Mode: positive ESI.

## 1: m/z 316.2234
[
[69.0703:1]
[70.0656:1]
[86.0967:100] "C5H12N+"
[87.1000:3]
[199.1808:49] "C11H23N2O+"
[200.1844:3]
[203.1396:5] "C9H19N2O3+"
[227.1759:11] "C12H23N2O2+ loss of C3H7NO2"
[298.1444:1]
]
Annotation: C15H30N3O4+; most likely C15H29N3O4 as [M+H]+. No structure assigned. Likely class: Polypeptides. It comes off at 1.9 min.
Structure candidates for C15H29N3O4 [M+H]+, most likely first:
  Ile-Ile-Ala, CCC(C)C(N)C(=O)NC(C(=O)NC(C)C(=O)O)C(C)CC, p=9%
  Leu-Leu-Ala, CC(C)CC(N)C(=O)NC(CC(C)C)C(=O)NC(C)C(=O)O, p=6%
  Ile-Leu-Ala, CCC(C)C(N)C(=O)NC(CC(C)C)C(=O)NC(C)C(=O)O, p=6%
  Leu-Ile-Ala, CCC(C)C(NC(=O)C(N)CC(C)C)C(=O)NC(C)C(=O)O, p=5%
  something else, p=74%

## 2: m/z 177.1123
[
[58.0658:2]
[70.0655:2]
[81.0335:1]
[87.0440:2]
[89.0598:100] "C4H9O2+ loss of C4H8O2"
[91.0542:2]
[103.0547:1]
[107.0702:1]
[109.0759:1]
[119.0493:2]
[121.0648:2]
[132.0802:1]
[133.0859:5] "C6H13O3+ loss of C2H4O"
[145.0285:7]
[146.9612:1]
[149.0600:5]
[172.9524:3]
]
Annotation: Composition C8H17O4+; not identified further. It comes off at 1.8 min.

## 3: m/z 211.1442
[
[70.0656:8] "C4H8N+"
[84.0809:2]
[84.9600:6]
[91.0544:2]
[95.0494:2] "C6H7O+"
[97.0288:2]
[111.0919:3] "C6H11N2+"
[121.0653:9] "C8H9O+ loss of C3H10N2O"
[124.0395:22] "C6H6NO2+ loss of C5H13N"
[127.0869:3] "C6H11N2O+ loss of C5H8O"
[128.0714:2] "C6H10NO2+ loss of C5H9N"
[137.0599:4] "C8H9O2+ loss of C3H10N2"
[149.0597:13]
[151.0396:3]
[151.0757:17] "C9H11O2+ loss of C2H8N2"
[162.0683:8]
[164.0712:3]
[165.0553:3]
[165.0918:8] "C10H13O2+ loss of CH6N2"
[165.1040:2]
[165.1394:6] "C10H17N2+ loss of CH2O2"
[169.0973:15] "C8H13N2O2+ loss of C3H6"
[175.0875:3]
[176.9492:2]
[193.0848:43]
[193.1335:54] "C11H17N2O+ loss of H2O"
[194.1371:2]
[211.1453:100] "C11H19N2O2+ precursor"
]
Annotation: Composition C11H19N2O2+; not identified further. It comes off at 1.7 min.

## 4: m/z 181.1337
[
[68.0499:1]
[69.0702:3]
[71.0495:4] "C4H7O+"
[80.0497:17] "C5H6N+"
[84.0809:9] "C5H10N+ loss of C5H7NO"
[86.0966:27] "C5H12N+ loss of C5H5NO"
[91.0542:2]
[93.0698:1]
[94.0651:1]
[96.0445:1]
[108.0444:6] "C6H6NO+ loss of C4H11N"
[121.0648:21] "C8H9O+ loss of C2H8N2"
[122.0684:8]
[124.0394:3]
[134.0965:1]
[135.0444:1]
[135.0808:1]
[136.0756:1]
[136.1123:100] "C9H14N+ loss of CH3NO"
[137.1160:6]
[153.1387:17] "C9H17N2+ loss of CO"
[163.1236:2]
[164.0707:2]
[164.1075:4] "C10H14NO+ loss of NH3"
[176.9803:4]
[181.1337:20] "C10H17N2O+ precursor"
]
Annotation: C10H17N2O+; most likely C10H16N2O as [M+H]+. No structure assigned. It comes off at 1.8 min.
Structure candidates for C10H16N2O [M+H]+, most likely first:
  NCCCCCn1cccc1C=O (in silico), p=19%
  something else, p=81%

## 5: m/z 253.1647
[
[59.0497:11] "C3H7O+"
[70.0656:4]
[89.0599:100] "C4H9O2+"
[90.0632:2]
[103.0755:3] "C5H11O2+"
[107.0704:6] "C4H11O3+"
[127.0871:2]
[133.0861:32] "C6H13O3+"
[151.0967:6] "C6H15O4+"
[155.0815:2]
[177.1127:3] "C8H17O4+ loss of C3H8O2"
[192.1025:1]
[195.1233:21] "C8H19O5+ loss of C3H6O"
[235.0606:1]
]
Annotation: Level 3: related to the [M+H]+ ion of Tetraethyleneglycol monobutyl ether, CCCCOCCOCCOCCOCCO, with +O -CH2 (+1.9793 Da). Formula C11H24O6, [M+H]+. Treat the relationship as a lead only. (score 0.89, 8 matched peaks). It comes off at 1.9 min.

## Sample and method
Organism: Homo sapiens
MS platform: Q Exactive
Study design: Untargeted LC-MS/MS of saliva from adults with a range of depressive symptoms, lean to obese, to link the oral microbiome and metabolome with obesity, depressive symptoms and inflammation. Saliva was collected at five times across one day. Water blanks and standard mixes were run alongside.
Material: saliva
Time: waking
Extract: 80% methanol
Study: SEED - Saliva Dataset
MassIVE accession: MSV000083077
